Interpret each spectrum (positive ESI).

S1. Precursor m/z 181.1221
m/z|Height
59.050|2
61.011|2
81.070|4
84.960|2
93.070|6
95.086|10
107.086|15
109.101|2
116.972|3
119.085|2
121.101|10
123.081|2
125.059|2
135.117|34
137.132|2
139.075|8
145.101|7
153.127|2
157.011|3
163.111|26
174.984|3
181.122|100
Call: Neutral formula C11H16O2 ([M+H]+); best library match Dihydroactinidiolide, SMILES CC1(C)CCCC2(C)OC(=O)C=C12. (Organoheterocyclic compounds / Benzofurans). tR 224 s.
Peak formulas, by exact mass: m/z 59.050 C3H7O+; m/z 81.070 C6H9+; m/z 93.070 C7H9+ (C4H8O2 lost); m/z 95.086 C7H11+ (C4H6O2 lost); m/z 107.086 C8H11+ (C3H6O2 lost); m/z 109.101 C8H13+ (C3H4O2 lost); m/z 119.085 C9H11+ (C2H6O2 lost); m/z 123.081 C8H11O+ (C3H6O lost); m/z 125.059 C7H9O2+ (C4H8 lost); m/z 137.132 C10H17+ (CO2 lost); m/z 139.075 C8H11O2+ (C3H6 lost); m/z 145.101 C11H13+ (2 H2O lost); m/z 153.127 C10H17O+ (CO lost); m/z 163.111 C11H15O+ (H2O lost); m/z 181.122 C11H17O2+ precursor

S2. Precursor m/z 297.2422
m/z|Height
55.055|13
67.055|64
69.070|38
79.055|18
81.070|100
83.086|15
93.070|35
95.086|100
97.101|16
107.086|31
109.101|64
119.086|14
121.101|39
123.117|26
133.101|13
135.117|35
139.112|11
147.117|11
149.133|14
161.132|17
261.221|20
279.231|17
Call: [M+H]+ of FA 18:2;O, C18H32O3; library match, given at the level the spectrum supports. Belongs to fatty acid. tR 207 s.
Peak formulas, by exact mass: m/z 55.055 C4H7+; m/z 67.055 C5H7+; m/z 69.070 C5H9+; m/z 79.055 C6H7+; m/z 81.070 C6H9+; m/z 83.086 C6H11+; m/z 93.070 C7H9+; m/z 95.086 C7H11+; m/z 97.101 C7H13+; m/z 107.086 C8H11+; m/z 109.101 C8H13+; m/z 119.086 C9H11+; m/z 139.112 C9H15O+; m/z 161.132 C12H17+; m/z 261.221 C18H29O+ (2 H2O lost); m/z 279.231 C18H31O2+ (H2O lost)

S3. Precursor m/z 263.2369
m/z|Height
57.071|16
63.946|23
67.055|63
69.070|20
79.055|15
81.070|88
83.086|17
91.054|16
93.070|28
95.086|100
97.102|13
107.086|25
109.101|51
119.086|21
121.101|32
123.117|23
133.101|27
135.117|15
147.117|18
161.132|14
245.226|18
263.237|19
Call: Lipid FA 18:2 (C18H32O2, [M+H-H2O]+), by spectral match. Compound class: fatty acid. tR 340 s.
Peak formulas, by exact mass: m/z 57.071 C4H9+; m/z 67.055 C5H7+; m/z 69.070 C5H9+; m/z 79.055 C6H7+; m/z 81.070 C6H9+; m/z 83.086 C6H11+; m/z 91.054 C7H7+; m/z 93.070 C7H9+; m/z 95.086 C7H11+; m/z 97.102 C7H13+; m/z 107.086 C8H11+; m/z 109.101 C8H13+; m/z 119.086 C9H11+; m/z 161.132 C12H17+; m/z 263.237 C18H31O+ precursor

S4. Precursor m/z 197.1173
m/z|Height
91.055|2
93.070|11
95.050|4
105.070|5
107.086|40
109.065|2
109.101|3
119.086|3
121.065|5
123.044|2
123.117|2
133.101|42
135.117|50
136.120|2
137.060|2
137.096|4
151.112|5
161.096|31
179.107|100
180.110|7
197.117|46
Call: Loliolide, C11H16O3, [M+H]+, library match (level 2). SMILES CC1(C)CC(O)CC2(C)OC(=O)C=C12. Class: Benzofurans. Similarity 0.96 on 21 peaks. tR 135 s.
Peak formulas, by exact mass: m/z 91.055 C7H7+; m/z 93.070 C7H9+; m/z 95.050 C6H7O+; m/z 105.070 C8H9+ (C3H8O3 lost); m/z 107.086 C8H11+ (C3H6O3 lost); m/z 109.065 C7H9O+ (C4H8O2 lost); m/z 109.101 C8H13+ (C3H4O3 lost); m/z 119.086 C9H11+ (C2H6O3 lost); m/z 121.065 C8H9O+ (C3H8O2 lost); m/z 123.044 C7H7O2+ (C4H10O lost); m/z 137.060 C8H9O2+ (C3H8O lost); m/z 137.096 C9H13O+ (C2H4O2 lost); m/z 151.112 C10H15O+ (CH2O2 lost); m/z 161.096 C11H13O+ (2 H2O lost); m/z 179.107 C11H15O2+ (H2O lost); m/z 197.117 C11H17O3+ precursor

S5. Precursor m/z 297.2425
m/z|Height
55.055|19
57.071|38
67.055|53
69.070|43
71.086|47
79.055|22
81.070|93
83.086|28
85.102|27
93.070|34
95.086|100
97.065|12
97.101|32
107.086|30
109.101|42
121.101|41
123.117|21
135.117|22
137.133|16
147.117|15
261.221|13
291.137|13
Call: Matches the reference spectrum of FA 18:2;O: C18H32O3, ion [M+H]+. Class: fatty acid. tR 334 s.
Peak formulas, by exact mass: m/z 55.055 C4H7+; m/z 57.071 C4H9+; m/z 67.055 C5H7+; m/z 69.070 C5H9+; m/z 71.086 C5H11+; m/z 79.055 C6H7+; m/z 81.070 C6H9+; m/z 83.086 C6H11+; m/z 85.102 C6H13+; m/z 93.070 C7H9+; m/z 95.086 C7H11+; m/z 97.065 C6H9O+; m/z 97.101 C7H13+; m/z 107.086 C8H11+; m/z 109.101 C8H13+; m/z 137.133 C10H17+; m/z 261.221 C18H29O+ (2 H2O lost)

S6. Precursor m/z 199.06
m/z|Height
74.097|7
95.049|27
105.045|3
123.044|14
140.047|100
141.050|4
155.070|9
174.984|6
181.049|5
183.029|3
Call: Level 2: Syringic acid | C9H10O5 | [M+H]+ | COc1cc(C(=O)O)cc(OC)c1O. Class: Benzenoids > Benzene and substituted derivatives. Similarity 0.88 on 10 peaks. tR 71 s.
Peak formulas, by exact mass: m/z 95.049 C6H7O+; m/z 123.044 C7H7O2+ (C2H4O3 lost); m/z 140.047 C7H8O3+•; m/z 155.070 C8H11O3+ (CO2 lost); m/z 181.049 C9H9O4+ (H2O lost)

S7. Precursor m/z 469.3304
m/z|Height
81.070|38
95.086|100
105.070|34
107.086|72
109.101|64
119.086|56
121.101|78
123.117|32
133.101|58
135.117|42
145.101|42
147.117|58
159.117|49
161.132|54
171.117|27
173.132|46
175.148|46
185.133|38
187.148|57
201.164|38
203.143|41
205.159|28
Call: Level 3: C30H44O4 | [M+H]+ | CC1(C(=O)O)CCC2(C)CCC3(C)C(=C2C1)CC(=O)C1C2(C)CCC(=O)C(C)(C)C2CCC13C or isomer. tR 299 s.
Peak formulas, by exact mass: m/z 81.070 C6H9+; m/z 95.086 C7H11+; m/z 105.070 C8H9+; m/z 107.086 C8H11+; m/z 109.101 C8H13+; m/z 119.086 C9H11+; m/z 145.101 C11H13+; m/z 159.117 C12H15+; m/z 161.132 C12H17+; m/z 171.117 C13H15+; m/z 173.132 C13H17+; m/z 175.148 C13H19+; m/z 187.148 C14H19+

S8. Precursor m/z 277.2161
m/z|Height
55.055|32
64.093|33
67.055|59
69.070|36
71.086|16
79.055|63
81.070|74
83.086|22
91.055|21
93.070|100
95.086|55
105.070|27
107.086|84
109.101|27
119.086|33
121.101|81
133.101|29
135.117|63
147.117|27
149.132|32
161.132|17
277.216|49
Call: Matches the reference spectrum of FA 18:4: C18H28O2, ion [M+H]+. Class: fatty acid. tR 296 s.
Peak formulas, by exact mass: m/z 55.055 C4H7+; m/z 67.055 C5H7+; m/z 69.070 C5H9+; m/z 71.086 C5H11+; m/z 79.055 C6H7+; m/z 81.070 C6H9+; m/z 83.086 C6H11+; m/z 91.055 C7H7+; m/z 93.070 C7H9+; m/z 95.086 C7H11+; m/z 105.070 C8H9+; m/z 107.086 C8H11+; m/z 109.101 C8H13+; m/z 119.086 C9H11+; m/z 161.132 C12H17+; m/z 277.216 C18H29O2+ precursor

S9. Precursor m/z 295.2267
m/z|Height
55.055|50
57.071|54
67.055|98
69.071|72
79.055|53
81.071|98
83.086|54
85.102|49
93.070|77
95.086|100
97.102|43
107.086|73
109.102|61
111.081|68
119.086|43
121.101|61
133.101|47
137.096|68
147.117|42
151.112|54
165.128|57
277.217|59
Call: FA 18:3;O, C18H30O3, [M+H]+ (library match). Belongs to fatty acid. tR 303 s.
Peak formulas, by exact mass: m/z 55.055 C4H7+; m/z 57.071 C4H9+; m/z 67.055 C5H7+; m/z 69.071 C5H9+; m/z 79.055 C6H7+; m/z 81.071 C6H9+; m/z 83.086 C6H11+; m/z 85.102 C6H13+; m/z 93.070 C7H9+; m/z 95.086 C7H11+; m/z 97.102 C7H13+; m/z 107.086 C8H11+; m/z 109.102 C8H13+; m/z 119.086 C9H11+; m/z 137.096 C9H13O+; m/z 151.112 C10H15O+; m/z 165.128 C11H17O+; m/z 277.217 C18H29O2+ (H2O lost)

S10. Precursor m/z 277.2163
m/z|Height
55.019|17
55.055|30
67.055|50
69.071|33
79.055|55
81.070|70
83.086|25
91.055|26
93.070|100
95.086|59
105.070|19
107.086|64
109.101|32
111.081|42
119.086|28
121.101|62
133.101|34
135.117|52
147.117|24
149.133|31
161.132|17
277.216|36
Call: FA 18:4, C18H28O2, [M+H]+ (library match). Belongs to fatty acid. tR 274 s.
Peak formulas, by exact mass: m/z 55.019 C3H3O+; m/z 55.055 C4H7+; m/z 67.055 C5H7+; m/z 69.071 C5H9+; m/z 79.055 C6H7+; m/z 81.070 C6H9+; m/z 83.086 C6H11+; m/z 91.055 C7H7+; m/z 93.070 C7H9+; m/z 95.086 C7H11+; m/z 105.070 C8H9+; m/z 107.086 C8H11+; m/z 109.101 C8H13+; m/z 111.081 C7H11O+; m/z 119.086 C9H11+; m/z 161.132 C12H17+; m/z 277.216 C18H29O2+ precursor

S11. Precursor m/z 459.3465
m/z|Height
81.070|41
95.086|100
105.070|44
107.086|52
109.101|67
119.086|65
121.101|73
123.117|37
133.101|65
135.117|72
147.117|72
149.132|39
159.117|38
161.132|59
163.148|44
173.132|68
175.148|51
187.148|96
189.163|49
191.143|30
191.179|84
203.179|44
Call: C29H46O4, seen as [M+H]+. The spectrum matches Platanic acid, CC(=O)C1CCC2(C(=O)O)CCC3(C)C(CCC4C5(C)CCC(O)C(C)(C)C5CCC43C)C12 (MSI level 2). Class: Lipids and lipid-like molecules > Steroids and steroid derivatives. tR 309 s.
Peak formulas, by exact mass: m/z 81.070 C6H9+; m/z 95.086 C7H11+; m/z 105.070 C8H9+; m/z 107.086 C8H11+; m/z 109.101 C8H13+; m/z 119.086 C9H11+; m/z 159.117 C12H15+; m/z 161.132 C12H17+; m/z 163.148 C12H19+; m/z 173.132 C13H17+; m/z 175.148 C13H19+; m/z 187.148 C14H19+; m/z 189.163 C14H21+; m/z 191.143 C13H19O+; m/z 191.179 C14H23+; m/z 203.179 C15H23+

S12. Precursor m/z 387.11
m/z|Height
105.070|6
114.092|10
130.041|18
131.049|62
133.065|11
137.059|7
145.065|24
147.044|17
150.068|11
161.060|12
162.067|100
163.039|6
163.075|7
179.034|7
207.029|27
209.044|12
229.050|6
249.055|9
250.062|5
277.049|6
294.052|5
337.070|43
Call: [M+H]+ of Cleomiscosin A (C20H18O8); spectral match. c1(C2Oc3c(OC)cc4ccc(=O)oc4c3OC2CO)ccc(O)c(OC)c1. Class: Lignans, neolignans and related compounds / Coumarinolignans. tR 176 s.
Peak formulas, by exact mass: m/z 105.070 C8H9+; m/z 130.041 C9H6O+•; m/z 131.049 C9H7O+; m/z 133.065 C9H9O+; m/z 137.059 C8H9O2+; m/z 145.065 C10H9O+; m/z 147.044 C9H7O2+; m/z 150.068 C9H10O2+•; m/z 161.060 C10H9O2+; m/z 162.067 C10H10O2+•; m/z 163.039 C9H7O3+; m/z 163.075 C10H11O2+; m/z 179.034 C9H7O4+; m/z 207.029 C10H7O5+; m/z 209.044 C10H9O5+; m/z 229.050 C13H9O4+; m/z 249.055 C16H9O3+; m/z 277.049 C17H9O4+; m/z 337.070 C19H13O6+ (CH6O2 lost)

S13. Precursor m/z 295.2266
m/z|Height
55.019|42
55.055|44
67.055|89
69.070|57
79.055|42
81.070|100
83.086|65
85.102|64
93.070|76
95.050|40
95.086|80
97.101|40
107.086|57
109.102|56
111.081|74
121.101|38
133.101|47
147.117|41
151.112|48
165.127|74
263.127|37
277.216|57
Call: [M+H]+ of FA 18:3;O, C18H30O3; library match, given at the level the spectrum supports. (fatty acid). tR 253 s.
Peak formulas, by exact mass: m/z 55.055 C4H7+; m/z 67.055 C5H7+; m/z 69.070 C5H9+; m/z 79.055 C6H7+; m/z 81.070 C6H9+; m/z 83.086 C6H11+; m/z 85.102 C6H13+; m/z 93.070 C7H9+; m/z 95.050 C6H7O+; m/z 95.086 C7H11+; m/z 97.101 C7H13+; m/z 107.086 C8H11+; m/z 109.102 C8H13+; m/z 151.112 C10H15O+; m/z 165.127 C11H17O+; m/z 277.216 C18H29O2+ (H2O lost)

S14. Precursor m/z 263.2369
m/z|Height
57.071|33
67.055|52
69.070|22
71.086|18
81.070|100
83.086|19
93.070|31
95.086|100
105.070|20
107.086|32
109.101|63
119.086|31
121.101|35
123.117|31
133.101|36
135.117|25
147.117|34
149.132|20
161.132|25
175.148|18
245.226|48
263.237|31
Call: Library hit: 2,4,6-Tri-tert-butylphenol; C18H30O; [M+H]+; CC(C)(C)c1cc(C(C)(C)C)c(O)c(C(C)(C)C)c1. Compound class: Benzene and substituted derivatives. tR 313 s.
Peak formulas, by exact mass: m/z 57.071 C4H9+; m/z 67.055 C5H7+; m/z 69.070 C5H9+; m/z 81.070 C6H9+; m/z 83.086 C6H11+; m/z 93.070 C7H9+; m/z 95.086 C7H11+; m/z 105.070 C8H9+; m/z 107.086 C8H11+; m/z 109.101 C8H13+; m/z 119.086 C9H11+; m/z 161.132 C12H17+; m/z 175.148 C13H19+ (C5H12O lost); m/z 245.226 C18H29+ (H2O lost); m/z 263.237 C18H31O+ precursor

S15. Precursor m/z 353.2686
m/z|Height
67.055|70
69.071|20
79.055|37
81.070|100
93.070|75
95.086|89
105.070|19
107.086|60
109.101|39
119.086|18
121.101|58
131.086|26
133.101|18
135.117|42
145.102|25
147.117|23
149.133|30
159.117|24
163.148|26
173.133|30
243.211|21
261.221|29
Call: MG 18:3, C21H36O4, [M+H]+ (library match). Class: monoacylglycerol. tR 319 s.
Peak formulas, by exact mass: m/z 67.055 C5H7+; m/z 69.071 C5H9+; m/z 79.055 C6H7+; m/z 81.070 C6H9+; m/z 93.070 C7H9+; m/z 95.086 C7H11+; m/z 105.070 C8H9+; m/z 107.086 C8H11+; m/z 109.101 C8H13+; m/z 119.086 C9H11+; m/z 131.086 C10H11+; m/z 145.102 C11H13+; m/z 159.117 C12H15+; m/z 163.148 C12H19+; m/z 173.133 C13H17+; m/z 243.211 C18H27+; m/z 261.221 C18H29O+ (C3H8O3 lost)

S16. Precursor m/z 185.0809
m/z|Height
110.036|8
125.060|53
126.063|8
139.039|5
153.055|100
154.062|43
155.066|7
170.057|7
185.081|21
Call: 3,4,5-Trimethoxyphenol, C9H12O4, [M+H]+, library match (level 2). SMILES COc1cc(O)cc(OC)c1OC A positional isomer or stereoisomer could give the same spectrum. Class: Benzenoids > Phenols. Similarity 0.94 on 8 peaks. tR 87 s.
Peak formulas, by exact mass: m/z 125.060 C7H9O2+ (C2H4O2 lost); m/z 139.039 C7H7O3+ (C2H6O lost); m/z 153.055 C8H9O3+ (CH4O lost); m/z 185.081 C9H13O4+ precursor

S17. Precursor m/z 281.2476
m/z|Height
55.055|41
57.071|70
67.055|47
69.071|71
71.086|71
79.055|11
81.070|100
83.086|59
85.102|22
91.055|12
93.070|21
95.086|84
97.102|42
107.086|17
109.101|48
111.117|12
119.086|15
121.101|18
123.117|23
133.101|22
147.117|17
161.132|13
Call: C18H32O2, seen as [M+H]+: FA 18:2. Compound class: fatty acid. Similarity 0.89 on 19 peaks. tR 321 s.
Peak formulas, by exact mass: m/z 55.055 C4H7+; m/z 57.071 C4H9+; m/z 67.055 C5H7+; m/z 69.071 C5H9+; m/z 71.086 C5H11+; m/z 79.055 C6H7+; m/z 81.070 C6H9+; m/z 83.086 C6H11+; m/z 91.055 C7H7+; m/z 93.070 C7H9+; m/z 95.086 C7H11+; m/z 97.102 C7H13+; m/z 107.086 C8H11+; m/z 109.101 C8H13+; m/z 111.117 C8H15+; m/z 119.086 C9H11+

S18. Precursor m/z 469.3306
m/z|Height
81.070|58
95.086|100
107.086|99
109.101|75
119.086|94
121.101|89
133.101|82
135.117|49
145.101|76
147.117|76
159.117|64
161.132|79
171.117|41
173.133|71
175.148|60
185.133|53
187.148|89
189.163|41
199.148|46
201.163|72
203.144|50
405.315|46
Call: Level 3: C30H44O4 | [M+H]+ | CC1(C)C(=O)CCC2(C)C1CCC1(C)C2C(=O)CC2=C3CC(C)(C(=O)O)CCC3(C)CCC21C or isomer. tR 264 s.
Peak formulas, by exact mass: m/z 81.070 C6H9+; m/z 95.086 C7H11+; m/z 107.086 C8H11+; m/z 109.101 C8H13+; m/z 119.086 C9H11+; m/z 145.101 C11H13+; m/z 159.117 C12H15+; m/z 161.132 C12H17+; m/z 171.117 C13H15+; m/z 173.133 C13H17+; m/z 175.148 C13H19+; m/z 187.148 C14H19+; m/z 189.163 C14H21+; m/z 199.148 C15H19+

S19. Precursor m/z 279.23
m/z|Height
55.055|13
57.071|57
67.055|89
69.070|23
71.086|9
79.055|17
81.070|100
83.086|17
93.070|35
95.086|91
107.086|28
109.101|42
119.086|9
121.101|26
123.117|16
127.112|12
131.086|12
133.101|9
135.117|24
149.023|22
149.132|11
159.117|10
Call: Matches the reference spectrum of FA 18:2;O: C18H32O3, ion [M+H-H2O]+. Class: fatty acid. tR 272 s.
Peak formulas, by exact mass: m/z 55.055 C4H7+; m/z 57.071 C4H9+; m/z 67.055 C5H7+; m/z 69.070 C5H9+; m/z 71.086 C5H11+; m/z 79.055 C6H7+; m/z 81.070 C6H9+; m/z 83.086 C6H11+; m/z 93.070 C7H9+; m/z 95.086 C7H11+; m/z 107.086 C8H11+; m/z 109.101 C8H13+; m/z 119.086 C9H11+; m/z 131.086 C10H11+

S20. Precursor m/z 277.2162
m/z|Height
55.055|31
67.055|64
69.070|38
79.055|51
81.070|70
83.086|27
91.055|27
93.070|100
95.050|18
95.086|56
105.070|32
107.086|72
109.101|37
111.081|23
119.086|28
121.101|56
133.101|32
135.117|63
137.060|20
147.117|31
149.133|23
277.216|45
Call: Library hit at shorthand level: FA 18:4 | C18H28O2 | [M+H]+. Compound class: fatty acid. tR 254 s.
Peak formulas, by exact mass: m/z 55.055 C4H7+; m/z 67.055 C5H7+; m/z 69.070 C5H9+; m/z 79.055 C6H7+; m/z 81.070 C6H9+; m/z 83.086 C6H11+; m/z 91.055 C7H7+; m/z 93.070 C7H9+; m/z 95.050 C6H7O+; m/z 95.086 C7H11+; m/z 105.070 C8H9+; m/z 107.086 C8H11+; m/z 109.101 C8H13+; m/z 111.081 C7H11O+; m/z 119.086 C9H11+; m/z 137.060 C8H9O2+; m/z 277.216 C18H29O2+ precursor

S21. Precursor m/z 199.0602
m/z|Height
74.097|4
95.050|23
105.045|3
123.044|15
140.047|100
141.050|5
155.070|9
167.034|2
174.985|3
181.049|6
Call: Syringic acid, C9H10O5, [M+H]+, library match (level 2). SMILES COc1cc(C(=O)O)cc(OC)c1O. Belongs to Benzene and substituted derivatives. tR 94 s.
Peak formulas, by exact mass: m/z 95.050 C6H7O+; m/z 123.044 C7H7O2+ (C2H4O3 lost); m/z 140.047 C7H8O3+•; m/z 155.070 C8H11O3+ (CO2 lost); m/z 167.034 C8H7O4+ (CH4O lost); m/z 181.049 C9H9O4+ (H2O lost)

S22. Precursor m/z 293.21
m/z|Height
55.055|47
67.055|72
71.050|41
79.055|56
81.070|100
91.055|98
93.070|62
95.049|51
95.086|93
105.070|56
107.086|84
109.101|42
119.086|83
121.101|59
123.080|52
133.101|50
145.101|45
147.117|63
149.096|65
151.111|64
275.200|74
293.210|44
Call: C18H30O4, seen as [M+H-H2O]+: FA 18:3;O2. Class: fatty acid. tR 242 s.
Peak formulas, by exact mass: m/z 55.055 C4H7+; m/z 67.055 C5H7+; m/z 71.050 C4H7O+; m/z 79.055 C6H7+; m/z 81.070 C6H9+; m/z 91.055 C7H7+; m/z 93.070 C7H9+; m/z 95.049 C6H7O+; m/z 95.086 C7H11+; m/z 105.070 C8H9+; m/z 107.086 C8H11+; m/z 109.101 C8H13+; m/z 119.086 C9H11+; m/z 123.080 C8H11O+; m/z 145.101 C11H13+; m/z 149.096 C10H13O+; m/z 151.111 C10H15O+; m/z 275.200 C18H27O2+ (H2O lost); m/z 293.210 C18H29O3+ precursor

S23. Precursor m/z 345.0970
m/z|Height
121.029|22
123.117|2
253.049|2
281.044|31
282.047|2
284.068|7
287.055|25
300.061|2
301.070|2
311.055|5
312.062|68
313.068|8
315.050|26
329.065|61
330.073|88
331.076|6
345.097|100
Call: C18H16O7, seen as [M+H]+. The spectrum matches santin, COc1ccc(-c2oc3cc(O)c(OC)c(O)c3c(=O)c2OC)cc1 (MSI level 2). Class: Flavonoids. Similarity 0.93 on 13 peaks. tR 271 s.
Peak formulas, by exact mass: m/z 253.049 C15H9O4+ (C3H8O3 lost); m/z 281.044 C16H9O5+ (C2H8O2 lost); m/z 287.055 C15H11O6+ (C3H6O lost); m/z 311.055 C17H11O6+ (CH6O lost); m/z 312.062 C17H12O6+•; m/z 315.050 C16H11O7+ (C2H6 lost); m/z 329.065 C17H13O7+ (CH4 lost); m/z 330.073 C17H14O7+•; m/z 345.097 C18H17O7+ precursor

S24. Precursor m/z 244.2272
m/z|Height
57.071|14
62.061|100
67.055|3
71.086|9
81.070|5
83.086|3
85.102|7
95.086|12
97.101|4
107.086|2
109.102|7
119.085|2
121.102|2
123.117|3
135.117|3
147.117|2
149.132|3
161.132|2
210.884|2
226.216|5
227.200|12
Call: Neutral formula C14H29NO2 ([M+H]+); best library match N-lauroylethanolamine, SMILES OCCNC(=O)CCCCCCCCCCC. Shorthand NAE 12:0. Chain, branch and double-bond positions are not determined. Compound class: Organonitrogen compounds. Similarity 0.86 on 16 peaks. tR 307 s.
Peak formulas, by exact mass: m/z 57.071 C4H9+; m/z 62.061 C2H8NO+; m/z 67.055 C5H7+; m/z 71.086 C5H11+; m/z 81.070 C6H9+; m/z 83.086 C6H11+; m/z 85.102 C6H13+; m/z 95.086 C7H11+; m/z 97.101 C7H13+; m/z 109.102 C8H13+; m/z 226.216 C14H28NO+ (H2O lost); m/z 227.200 C14H27O2+ (NH3 lost)

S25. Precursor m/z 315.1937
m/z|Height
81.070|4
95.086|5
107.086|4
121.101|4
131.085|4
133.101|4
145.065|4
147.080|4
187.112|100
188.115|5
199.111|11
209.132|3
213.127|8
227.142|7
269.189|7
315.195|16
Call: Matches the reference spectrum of 1,4a-dimethyl-9-oxo-7-propan-2-yl-3,4,10,10a-tetrahydro-2H-phenanthrene-1-carboxylic acid. Formula C20H26O3, ion [M+H]+, structure CC(C)c1ccc2c(c1)C(=O)CC1C(C)(C(=O)O)CCCC21C. (Lipids and lipid-like molecules / Prenol lipids). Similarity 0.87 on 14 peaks. tR 327 s.
Peak formulas, by exact mass: m/z 131.085 C10H11+; m/z 145.065 C10H9O+; m/z 147.080 C10H11O+; m/z 187.112 C13H15O+; m/z 199.111 C14H15O+; m/z 209.132 C16H17+; m/z 213.127 C15H17O+; m/z 227.142 C16H19O+ (C4H8O2 lost); m/z 315.195 C20H27O3+ precursor

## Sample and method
Sample origin: Euphorbiaceae
Mass spectrometer: Q-Exactive Plus
Preparation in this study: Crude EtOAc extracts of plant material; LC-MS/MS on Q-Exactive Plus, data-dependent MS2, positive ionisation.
Material: plant crude extract
Setting: New Caledonia
Extract: ethyl acetate
Method: Q-Exactive Plus, ddMS2, positive mode
Data set: New Caledonian Euphorbiaceae part2
Accession: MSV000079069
